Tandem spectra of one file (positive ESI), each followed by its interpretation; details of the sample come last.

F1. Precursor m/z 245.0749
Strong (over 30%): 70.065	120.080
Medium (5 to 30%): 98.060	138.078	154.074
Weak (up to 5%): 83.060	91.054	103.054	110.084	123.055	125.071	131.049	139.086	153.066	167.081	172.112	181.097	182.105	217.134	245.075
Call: C13H13N2OS+ fits the precursor and fragments; [M+H]+ of C13H12N2OS. Structure not assigned. RT = 0.8 min.
Peak formulas, by exact mass: 70.065 C4H8N+ loss of C9H5NOS | 98.060 C5H8NO+ loss of C8H5NS | 120.080 C8H10N+ loss of C5H3NOS | 245.075 C13H13N2OS+ (precursor)

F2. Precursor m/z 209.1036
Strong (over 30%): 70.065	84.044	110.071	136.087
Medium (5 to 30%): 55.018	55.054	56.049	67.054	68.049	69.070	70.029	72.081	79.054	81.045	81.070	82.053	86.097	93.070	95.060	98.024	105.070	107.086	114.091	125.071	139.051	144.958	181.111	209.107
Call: Ion formula C9H13N4O2+; adduct and structure open. Class: Carboxylic acids and derivatives. Estimated probability 0.99. RT = 0.8 min.
Peak formulas, by exact mass: 55.018 C3H3O+ loss of C6H10N4O | 55.054 C4H7+ loss of C5H6N4O2 | 56.049 C3H6N+ loss of C6H7N3O2 | 67.054 C5H7+ loss of C4H6N4O2 | 68.049 C4H6N+ loss of C5H7N3O2 | 69.070 C5H9+ loss of C4H4N4O2 | 70.029 C3H4NO+ loss of C6H9N3O | 70.065 C4H8N+ loss of C5H5N3O2 | 72.081 C4H10N+ loss of C5H3N3O2 | 79.054 C6H7+ loss of C3H6N4O2 | 81.045 C4H5N2+ loss of C5H8N2O2 | 81.070 C6H9+ loss of C3H4N4O2 | 84.044 C4H6NO+ loss of C5H7N3O | 93.070 C7H9+ loss of C2H4N4O2 | 95.060 C5H7N2+ loss of C4H6N2O2 | 98.024 C4H4NO2+ loss of C5H9N3 | 110.071 C5H8N3+ loss of C4H5NO2 | 114.091 C6H12NO+ loss of C3HN3O | 125.071 C6H9N2O+ loss of C3H4N2O | 136.087 C7H10N3+ loss of C2H3NO2 | 139.051 C6H7N2O2+ loss of C3H6N2

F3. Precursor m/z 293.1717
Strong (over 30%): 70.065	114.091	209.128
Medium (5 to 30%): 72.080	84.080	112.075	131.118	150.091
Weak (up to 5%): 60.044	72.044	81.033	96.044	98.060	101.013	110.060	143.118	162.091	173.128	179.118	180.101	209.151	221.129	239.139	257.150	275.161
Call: Likely formula C12H24N2O6 ([M+H]+, ion C12H25N2O6+). Estimated probability 0.98. RT = 0.8 min.
Peak formulas, by exact mass: 70.065 C4H8N+ | 72.080 C4H10N+ | 84.080 C5H10N+ | 96.044 C5H6NO+ loss of C7H19NO5 | 112.075 C6H10NO+ loss of C6H15NO5 | 114.091 C6H12NO+ loss of C6H13NO5 | 131.118 C6H15N2O+ loss of C6H10O5 | 150.091 C9H12NO+ loss of C3H13NO5 | 209.128 C11H17N2O2+ loss of CH8O4
Candidates for C12H24N2O6 [M+H]+, with the chance of each: 0.16 CC(=O)NCCCCNCC(=O)C(O)C(O)C(O)CO (in silico) | 0.84 none of these

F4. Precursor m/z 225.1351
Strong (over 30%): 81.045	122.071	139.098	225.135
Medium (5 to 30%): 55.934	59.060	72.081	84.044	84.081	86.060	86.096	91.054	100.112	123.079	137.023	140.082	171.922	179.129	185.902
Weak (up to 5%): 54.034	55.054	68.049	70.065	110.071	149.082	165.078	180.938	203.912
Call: Likely formula C10H16N4O2 ([M+H]+, ion C10H17N4O2+). Estimated probability 0.91. RT = 0.9 min.
Peak formulas, by exact mass: 59.060 C2H7N2+ loss of C8H10N2O2 | 70.065 C4H8N+ loss of C6H9N3O2 | 72.081 C4H10N+ loss of C6H7N3O2 | 81.045 C4H5N2+ loss of C6H12N2O2 | 84.044 C4H6NO+ loss of C6H11N3O | 84.081 C5H10N+ loss of C5H7N3O2 | 86.060 C4H8NO+ loss of C6H9N3O | 86.096 C5H12N+ loss of C5H5N3O2 | 91.054 C7H7+ loss of C3H10N4O2 | 100.112 C6H14N+ loss of C4H3N3O2 | 110.071 C5H8N3+ loss of C5H9NO2 | 122.071 C6H8N3+ loss of C4H9NO2 | 139.098 C6H11N4+ loss of C4H6O2 | 140.082 C6H10N3O+ loss of C4H7NO | 149.082 C7H9N4+ loss of C3H8O2 | 165.078 C7H9N4O+ loss of C3H8O | 179.129 C9H15N4+ loss of CH2O2 | 225.135 C10H17N4O2+ (precursor)
Candidates for C10H16N4O2 [M+H]+, with the chance of each: 0.15 CCC(O)C(=O)NCc1cnc(C)nc1N (in silico) | 0.85 none of these

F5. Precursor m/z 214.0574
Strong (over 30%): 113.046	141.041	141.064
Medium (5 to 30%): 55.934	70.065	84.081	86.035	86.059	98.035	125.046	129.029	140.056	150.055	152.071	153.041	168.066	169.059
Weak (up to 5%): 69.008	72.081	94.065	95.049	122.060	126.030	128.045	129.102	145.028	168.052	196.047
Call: Likely formula C6H7N5O4 ([M+H]+, ion C6H8N5O4+). Estimated probability 0.97. RT = 1.1 min.
Peak formulas, by exact mass: 70.065 C4H8N+ loss of C2N4O4 | 86.059 C4H8NO+ loss of C2N4O3 | 98.035 C3H4N3O+ loss of C3H4N2O3 | 125.046 C4H5N4O+ loss of C2H3NO3 | 126.030 C4H4N3O2+ loss of C2H4N2O2 | 128.045 C4H6N3O2+ loss of C2H2N2O2 | 129.029 C4H5N2O3+ loss of C2H3N3O | 141.041 C4H5N4O2+ loss of C2H3NO2 | 153.041 C5H5N4O2+ loss of CH3NO2 | 196.047 C6H6N5O3+ loss of H2O

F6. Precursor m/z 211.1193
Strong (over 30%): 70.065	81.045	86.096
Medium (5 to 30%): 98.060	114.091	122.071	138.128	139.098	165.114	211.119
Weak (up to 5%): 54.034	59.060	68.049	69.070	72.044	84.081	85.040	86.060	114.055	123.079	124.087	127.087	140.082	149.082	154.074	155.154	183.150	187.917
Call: Likely formula C9H14N4O2 ([M+H]+, ion C9H15N4O2+). Estimated probability 0.96. RT = 1.1 min.
Peak formulas, by exact mass: 70.065 C4H8N+ loss of C5H7N3O2 | 72.044 C3H6NO+ loss of C6H9N3O | 81.045 C4H5N2+ loss of C5H10N2O2 | 86.096 C5H12N+ loss of C4H3N3O2 | 98.060 C5H8NO+ loss of C4H7N3O | 114.055 C5H8NO2+ loss of C4H7N3 | 114.091 C6H12NO+ loss of C3H3N3O | 122.071 C6H8N3+ loss of C3H7NO2 | 139.098 C6H11N4+ loss of C3H4O2 | 165.114 C8H13N4+ loss of CH2O2 | 211.119 C9H15N4O2+ (precursor)
Candidates for C9H14N4O2 [M+H]+, with the chance of each: 0.09 Cc1ncc(CNC(=O)C(C)O)c(N)n1 (in silico) | 0.04 Cc1ncc(CN(C=O)CCO)c(N)n1 | 0.87 none of these

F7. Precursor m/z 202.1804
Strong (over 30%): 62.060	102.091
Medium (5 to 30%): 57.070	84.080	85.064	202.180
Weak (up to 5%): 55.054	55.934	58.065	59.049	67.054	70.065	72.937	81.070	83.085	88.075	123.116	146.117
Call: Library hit: 4-Hydroxy-1-(2-hydroxyethyl)-2,2,6,6-tetramethylpiperidine; C11H23NO2; [M+H]+; CC1(C)CC(O)CC(C)(C)N1CCO. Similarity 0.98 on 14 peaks. RT = 1.1 min.
Peak formulas, by exact mass: 55.054 C4H7+ loss of C7H17NO2 | 57.070 C4H9+ loss of C7H15NO2 | 58.065 C3H8N+ loss of C8H16O2 | 59.049 C3H7O+ loss of C8H17NO | 62.060 C2H8NO+ loss of C9H16O | 67.054 C5H7+ loss of C6H17NO2 | 81.070 C6H9+ loss of C5H15NO2 | 83.085 C6H11+ loss of C5H13NO2 | 84.080 C5H10N+ tetrahydropyridinium (piperidine type) | 85.064 C5H9O+ loss of C6H15NO | 88.075 C4H10NO+ loss of C7H14O | 102.091 C5H12NO+ loss of C6H12O | 123.116 C9H15+ loss of C2H9NO2 | 146.117 C7H16NO2+ loss of C4H8 | 202.180 C11H24NO2+ (precursor)

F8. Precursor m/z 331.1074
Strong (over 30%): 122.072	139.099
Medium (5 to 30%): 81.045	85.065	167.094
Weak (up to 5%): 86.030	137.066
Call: Likely formula C12H18N4O5S ([M+H]+, ion C12H19N4O5S+). Estimated probability 0.94. RT = 1.1 min.
Peak formulas, by exact mass: 81.045 C4H5N2+ | 85.065 C5H9O+ | 122.072 C6H8N3+
Candidates for C12H18N4O5S [M+H]+, with the chance of each: 0.34 CC(=C(CCO)S(=O)(=O)O)N(C=O)Cc1cnc(C)nc1N | 0.66 none of these

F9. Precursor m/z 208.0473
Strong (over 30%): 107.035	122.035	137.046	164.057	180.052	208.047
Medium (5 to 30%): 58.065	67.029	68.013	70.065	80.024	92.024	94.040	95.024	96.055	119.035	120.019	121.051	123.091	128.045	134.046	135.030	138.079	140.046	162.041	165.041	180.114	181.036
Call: Likely formula C7H5N5O3 ([M+H]+, ion C7H6N5O3+). Estimated probability 1.00. RT = 1.2 min.
Peak formulas, by exact mass: 67.029 C3H3N2+ loss of C4H3N3O3 | 68.013 C3H2NO+ loss of C4H4N4O2 | 80.024 C3H2N3+ loss of C4H4N2O3 | 92.024 C4H2N3+ loss of C3H4N2O3 | 94.040 C4H4N3+ loss of C3H2N2O3 | 95.024 C4H3N2O+ loss of C3H3N3O2 | 96.055 C4H6N3+ loss of C3N2O3 | 107.035 C4H3N4+ loss of C3H3NO3 | 119.035 C5H3N4+ loss of C2H3NO3 | 121.051 C5H5N4+ loss of C2HNO3 | 122.035 C5H4N3O+ loss of C2H2N2O2 | 134.046 C5H4N5+ loss of C2H2O3 | 135.030 C5H3N4O+ loss of C2H3NO2 | 137.046 C5H5N4O+ loss of C2HNO2 | 140.046 C5H6N3O2+ loss of C2N2O | 162.041 C6H4N5O+ loss of CH2O2 | 164.057 C6H6N5O+ loss of CO2 | 165.041 C6H5N4O2+ loss of HNCO | 180.052 C6H6N5O2+ loss of CO | 181.036 C6H5N4O3+ loss of HCN | 208.047 C7H6N5O3+ (precursor)
Candidates for C7H5N5O3 [M+H]+, with the chance of each: 0.23 Pterin-6-carboxylic acid, N=c1nc(O)c2nc(C(=O)O)cnc2[nH]1 | 0.77 none of these

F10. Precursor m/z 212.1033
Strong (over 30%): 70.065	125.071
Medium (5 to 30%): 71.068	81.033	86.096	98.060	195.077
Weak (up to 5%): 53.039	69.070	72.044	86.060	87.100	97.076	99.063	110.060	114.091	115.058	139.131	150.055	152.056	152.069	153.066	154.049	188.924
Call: Ion formula C9H14N3O3+; adduct and structure open. Estimated probability 1.00. RT = 1.2 min.
Peak formulas, by exact mass: 70.065 C4H8N+ loss of C5H6N2O3 | 81.033 C5H5O+ loss of C4H9N3O2 | 86.096 C5H12N+ loss of C4H2N2O3 | 98.060 C5H8NO+ loss of C4H6N2O2 | 125.071 C6H9N2O+ loss of C3H5NO2 | 153.066 C7H9N2O2+ loss of C2H5NO | 195.077 C9H11N2O3+ loss of NH3
Candidates for C9H13N3O3 [M+H]+, with the chance of each: 0.13 NC(=O)CC1NC(=O)C2CCCN2C1=O (in silico) | 0.87 none of these

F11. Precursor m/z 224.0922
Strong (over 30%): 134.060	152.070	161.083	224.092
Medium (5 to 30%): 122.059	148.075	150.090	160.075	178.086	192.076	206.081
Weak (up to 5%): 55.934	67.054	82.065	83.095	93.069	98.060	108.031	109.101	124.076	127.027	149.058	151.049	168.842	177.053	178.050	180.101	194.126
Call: Ion formula C11H14NO4+; adduct and structure open. Estimated probability 0.99. RT = 1.2 min.
Peak formulas, by exact mass: 67.054 C5H7+ loss of C6H7NO4 | 82.065 C5H8N+ loss of C6H6O4 | 93.069 C7H9+ loss of C4H5NO4 | 98.060 C5H8NO+ loss of C6H6O3 | 109.101 C8H13+ loss of C3HNO4 | 122.059 C7H8NO+ loss of C4H6O3 | 124.076 C7H10NO+ loss of C4H4O3 | 134.060 C8H8NO+ loss of C3H6O3 | 148.075 C9H10NO+ loss of C2H4O3 | 150.090 C9H12NO+ loss of C2H2O3 | 152.070 C8H10NO2+ loss of C3H4O2 | 160.075 C10H10NO+ loss of CH2O2 + H2O | 161.083 C10H11NO+• | 177.053 C10H9O3+ loss of CH5NO | 178.050 C9H8NO3+ loss of C2H6O | 178.086 C10H12NO2+ loss of CH2O2 | 180.101 C10H14NO2+ loss of CO2 | 206.081 C11H12NO3+ loss of H2O | 224.092 C11H14NO4+ (precursor)

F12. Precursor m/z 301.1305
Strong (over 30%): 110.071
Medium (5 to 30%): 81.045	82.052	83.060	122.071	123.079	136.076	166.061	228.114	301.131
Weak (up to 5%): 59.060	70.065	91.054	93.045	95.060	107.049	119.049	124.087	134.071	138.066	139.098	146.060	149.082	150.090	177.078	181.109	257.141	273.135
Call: Likely formula C15H16N4O3 ([M+H]+, ion C15H17N4O3+). Estimated probability 0.92. RT = 1.2 min.
Peak formulas, by exact mass: 81.045 C4H5N2+ | 83.060 C4H7N2+ | 110.071 C5H8N3+ loss of C10H9NO3 | 122.071 C6H8N3+ loss of C9H9NO3 | 136.076 C8H10NO+ loss of C7H7N3O2 | 166.061 C7H8N3O2+ loss of C8H9NO | 301.131 C15H17N4O3+ (precursor)
Candidates, with the chance of each: 0.19 O=C1NC(Cc2cnc[nH]2)C(=O)NC1Cc1ccc(O)cc1 as [M+H]+ (in silico) | 0.05 YH dipeptide, NC(Cc1ccc(O)cc1)C(=O)NC(Cc1cnc[nH]1)C(=O)O as [M+H-H2O]+ | 0.76 none of these

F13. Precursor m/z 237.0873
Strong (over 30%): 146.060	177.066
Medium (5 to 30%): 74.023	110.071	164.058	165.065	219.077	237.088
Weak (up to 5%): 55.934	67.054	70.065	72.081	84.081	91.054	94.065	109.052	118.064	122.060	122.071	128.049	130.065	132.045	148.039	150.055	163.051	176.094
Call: Ion formula C11H13N2O4+; adduct and structure open. Estimated probability 1.00. RT = 1.2 min.
Peak formulas, by exact mass: 74.023 C2H4NO2+ loss of C9H9NO2 | 146.060 C9H8NO+ loss of C2H5NO3 | 165.065 C8H9N2O2+ loss of C3H4O2 | 177.066 C9H9N2O2+ loss of C2H4O2 | 219.077 C11H11N2O3+ loss of H2O | 237.088 C11H13N2O4+ (precursor)

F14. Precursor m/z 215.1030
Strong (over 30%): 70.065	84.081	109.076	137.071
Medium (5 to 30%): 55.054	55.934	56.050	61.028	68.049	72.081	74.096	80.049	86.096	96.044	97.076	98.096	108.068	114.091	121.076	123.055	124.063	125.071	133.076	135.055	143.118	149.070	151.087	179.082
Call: Likely formula C9H14N2O4 ([M+H]+, ion C9H15N2O4+). Estimated probability 1.00. RT = 1.2 min.
Peak formulas, by exact mass: 55.054 C4H7+ loss of C5H8N2O4 | 56.050 C3H6N+ loss of C6H9NO4 | 61.028 C2H5O2+ loss of C7H10N2O2 | 68.049 C4H6N+ loss of C5H9NO4 | 70.065 C4H8N+ loss of C5H7NO4 | 72.081 C4H10N+ loss of C5H5NO4 | 74.096 C4H12N+ loss of C5H3NO4 | 80.049 C5H6N+ loss of C4H9NO4 | 84.081 C5H10N+ loss of C4H5NO4 | 86.096 C5H12N+ loss of C4H3NO4 | 96.044 C5H6NO+ loss of C4H9NO3 | 97.076 C5H9N2+ loss of C4H6O4 | 98.096 C6H12N+ loss of C3H3NO4 | 108.068 C6H8N2+• | 109.076 C6H9N2+ loss of C3H6O4 | 114.091 C6H12NO+ loss of C3H3NO3 | 121.076 C7H9N2+ loss of C2H6O4 | 123.055 C6H7N2O+ loss of C3H8O3 | 124.063 C6H8N2O+• | 125.071 C6H9N2O+ loss of C3H6O3 | 133.076 C8H9N2+ loss of CH6O4 | 135.055 C7H7N2O+ loss of C2H8O3 | 137.071 C7H9N2O+ loss of C2H6O3 | 143.118 C7H15N2O+ loss of C2O3 | 149.070 C8H9N2O+ loss of CH6O3 | 151.087 C8H11N2O+ loss of CH2O2 + H2O | 179.082 C9H11N2O2+ loss of 2 H2O
Candidates for C9H14N2O4 [M+H]+, with the chance of each: 0.11 1-(5-methylpyrazin-2-yl)butane-1,2,3,4-tetrol, Cc1cnc(C(O)C(O)C(O)CO)cn1 | 0.07 1-(6-methylpyrazin-2-yl)butane-1,2,3,4-tetrol, Cc1cncc(C(O)C(O)C(O)CO)n1 | 0.82 none of these

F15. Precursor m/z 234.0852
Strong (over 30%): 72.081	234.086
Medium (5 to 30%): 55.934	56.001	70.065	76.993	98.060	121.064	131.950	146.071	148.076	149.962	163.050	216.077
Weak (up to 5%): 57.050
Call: Ion formula C9H13N3NaO3+; adduct and structure open. Another ion of the same compound would help confirm this. Estimated probability 0.98. RT = 1.2 min.
Peak formulas, by exact mass: 70.065 C4H8N+ loss of C5H5N2NaO3 | 72.081 C4H10N+ loss of C5H3N2NaO3 | 98.060 C5H8NO+ loss of C4H5N2NaO2 | 121.064 C8H9O+ loss of CH4N3NaO2 | 146.071 C8H8N3+ loss of CH5NaO3 | 148.076 C9H10NO+ loss of H3N2NaO2 | 163.050 C8H7N2O2+ loss of CH6NNaO | 234.086 C9H13N3NaO3+ (precursor)

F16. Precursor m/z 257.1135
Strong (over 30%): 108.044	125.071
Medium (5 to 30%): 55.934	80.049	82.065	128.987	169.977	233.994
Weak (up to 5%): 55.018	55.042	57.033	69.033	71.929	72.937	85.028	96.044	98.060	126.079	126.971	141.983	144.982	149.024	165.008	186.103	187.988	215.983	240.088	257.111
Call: Ion formula C11H17N2O5+; adduct and structure open. Estimated probability 1.00. RT = 1.3 min.
Peak formulas, by exact mass: 80.049 C5H6N+ loss of C6H11NO5 | 82.065 C5H8N+ loss of C6H9NO5 | 96.044 C5H6NO+ loss of C6H11NO4 | 108.044 C6H6NO+ loss of C5H11NO4 | 125.071 C6H9N2O+ loss of C5H8O4 | 257.111 C11H17N2O5+ (precursor)
Candidates for C11H16N2O5 [M+H]+, with the chance of each: 0.52 1-(beta-Ribofuranosyl)-1,4-dihydronicotinamide, NC(=O)C1=CN(C2OC(CO)C(O)C2O)C=CC1 | 0.48 none of these

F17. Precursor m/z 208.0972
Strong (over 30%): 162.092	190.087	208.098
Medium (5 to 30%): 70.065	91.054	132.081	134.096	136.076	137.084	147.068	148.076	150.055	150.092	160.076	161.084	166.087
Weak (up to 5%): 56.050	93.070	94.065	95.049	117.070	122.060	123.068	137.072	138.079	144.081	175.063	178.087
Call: Ion formula C11H14NO3+; adduct and structure open. Estimated probability 1.00. RT = 1.3 min.
Peak formulas, by exact mass: 56.050 C3H6N+ loss of C8H8O3 | 70.065 C4H8N+ loss of C7H6O3 | 91.054 C7H7+ loss of C4H7NO3 | 93.070 C7H9+ loss of C4H5NO3 | 132.081 C9H10N+ loss of C2H4O3 | 134.096 C9H12N+ loss of C2H2O3 | 136.076 C8H10NO+ loss of C3H4O2 | 144.081 C10H10N+ loss of CH2O2 + H2O | 147.068 C9H9NO+• | 148.076 C9H10NO+ loss of C2H4O2 | 150.055 C8H8NO2+ loss of C3H6O | 150.092 C9H12NO+ loss of C2H2O2 | 160.076 C10H10NO+ loss of CH4O2 | 161.084 C10H11NO+• | 162.092 C10H12NO+ loss of CH2O2 | 166.087 C9H12NO2+ loss of C2H2O | 190.087 C11H12NO2+ loss of H2O | 208.098 C11H14NO3+ (precursor)

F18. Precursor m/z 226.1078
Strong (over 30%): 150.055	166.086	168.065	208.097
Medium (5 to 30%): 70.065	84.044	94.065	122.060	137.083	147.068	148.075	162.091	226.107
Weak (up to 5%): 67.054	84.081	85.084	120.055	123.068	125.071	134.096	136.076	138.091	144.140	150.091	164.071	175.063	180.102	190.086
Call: Likely formula C11H15NO4 ([M+H]+, ion C11H16NO4+). Estimated probability 0.98. RT = 1.4 min.
Peak formulas, by exact mass: 70.065 C4H8N+ loss of C7H8O4 | 84.044 C4H6NO+ loss of C7H10O3 | 94.065 C6H8N+ loss of C5H8O4 | 122.060 C7H8NO+ loss of C4H8O3 | 136.076 C8H10NO+ loss of C3H6O3 | 137.083 C8H11NO+• | 148.075 C9H10NO+ loss of C2H6O3 | 150.055 C8H8NO2+ loss of C3H8O2 | 162.091 C10H12NO+ loss of CH2O2 + H2O | 166.086 C9H12NO2+ loss of C2H4O2 | 168.065 C8H10NO3+ loss of C3H6O | 190.086 C11H12NO2+ loss of 2 H2O | 208.097 C11H14NO3+ loss of H2O | 226.107 C11H16NO4+ (precursor)
Candidates for C11H15NO4 [M+H]+, with the chance of each: 0.17 CCC1OCc2c(CO)cnc(CO)c2O1 | 0.11 CC(=O)CC(O)c1c(CO)cnc(C)c1O (in silico) | 0.03 CC1(C)OCc2c(CO)cnc(CO)c2O1 | 0.69 none of these

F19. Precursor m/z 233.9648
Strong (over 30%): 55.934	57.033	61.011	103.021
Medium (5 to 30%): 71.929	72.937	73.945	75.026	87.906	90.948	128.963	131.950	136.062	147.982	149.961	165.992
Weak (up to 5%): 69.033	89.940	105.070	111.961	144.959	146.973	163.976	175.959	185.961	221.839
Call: Unassigned. RT = 1.4 min

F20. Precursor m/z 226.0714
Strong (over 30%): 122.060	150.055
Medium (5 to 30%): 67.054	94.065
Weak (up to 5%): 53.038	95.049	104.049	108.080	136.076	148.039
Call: Likely formula C10H11NO5 ([M+H]+, ion C10H12NO5+). Estimated probability 0.96. RT = 1.4 min.
Peak formulas, by exact mass: 67.054 C5H7+ loss of C5H5NO5 | 94.065 C6H8N+ loss of C4H4O5 | 122.060 C7H8NO+ loss of C3H4O4 | 150.055 C8H8NO2+ loss of C2H4O3

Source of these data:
Sample origin: Escherichia coli
Instrument: Orbitrap ID-X
Extract: butanol
Method: Orbitrap ID-X LC-MS/MS
Title: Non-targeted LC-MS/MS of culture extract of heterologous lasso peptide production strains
